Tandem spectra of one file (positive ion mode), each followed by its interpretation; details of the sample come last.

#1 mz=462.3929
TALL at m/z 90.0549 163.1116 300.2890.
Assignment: Best ion formula, uncertain: C29H52NO3+. It comes off at 332 s.
Peaks:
  90.0549 C3H8NO2+
  163.1116 C11H15O+
  300.2890 C18H38NO2+

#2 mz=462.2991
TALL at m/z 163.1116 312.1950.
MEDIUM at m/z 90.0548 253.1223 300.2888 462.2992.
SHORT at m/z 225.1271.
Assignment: Ion C30H40NO3+; neutral C30H39NO3, RDBE 12; structure open. It comes off at 345 s.
Peaks:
  90.0548 C3H8NO2+
  163.1116 C11H15O+
  225.1271 C16H17O+
  253.1223 C17H17O2+
  312.1950 C20H26NO2+
  462.2992 precursor

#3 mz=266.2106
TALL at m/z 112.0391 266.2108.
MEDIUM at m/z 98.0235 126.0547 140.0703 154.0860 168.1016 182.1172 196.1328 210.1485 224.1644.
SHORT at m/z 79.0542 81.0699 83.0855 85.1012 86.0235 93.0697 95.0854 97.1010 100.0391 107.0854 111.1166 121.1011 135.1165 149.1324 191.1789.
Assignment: Composition C16H28NO2+; not identified further. It comes off at 353 s.
Peaks:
  79.0542 C6H7+
  81.0699 C6H9+
  83.0855 C6H11+
  85.1012 C6H13+
  86.0235 C3H4NO2+
  93.0697 C7H9+
  95.0854 C7H11+
  97.1010 C7H13+
  98.0235 C4H4NO2+
  100.0391 C4H6NO2+
  107.0854 C8H11+
  111.1166 C8H15+
  112.0391 C5H6NO2+
  121.1011 C9H13+
  126.0547 C6H8NO2+
  135.1165 C10H15+
  140.0703 C7H10NO2+
  149.1324 C11H17+
  154.0860 C8H12NO2+
  168.1016 C9H14NO2+ loss of C7H14
  182.1172 C10H16NO2+ loss of C6H12
  191.1789 C14H23+ loss of C2H5NO2
  196.1328 C11H18NO2+ loss of C5H10
  210.1485 C12H20NO2+ loss of C4H8
  224.1644 C13H22NO2+ loss of C3H6
  266.2108 precursor

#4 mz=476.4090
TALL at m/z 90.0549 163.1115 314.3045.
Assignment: Best ion formula, uncertain: C30H54NO3+. It comes off at 399 s.
Peaks:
  90.0549 C3H8NO2+
  163.1115 C11H15O+
  314.3045 C19H40NO2+

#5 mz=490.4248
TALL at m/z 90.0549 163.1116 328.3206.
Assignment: Best ion formula, uncertain: C31H56NO3+. This ion alone may not settle the call. It comes off at 437 s.
Peaks:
  90.0549 C3H8NO2+
  163.1116 C11H15O+
  328.3206 C20H42NO2+

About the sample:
Species: Homo sapiens
MS platform: Q Exactive
Preparation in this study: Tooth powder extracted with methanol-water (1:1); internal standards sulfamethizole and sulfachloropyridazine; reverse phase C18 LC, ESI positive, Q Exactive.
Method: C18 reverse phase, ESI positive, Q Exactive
Material: tooth powder
Extract: methanol-water (1:1)
Clinical group: no disease reported
Project: phase2 1000 teeth
Accession: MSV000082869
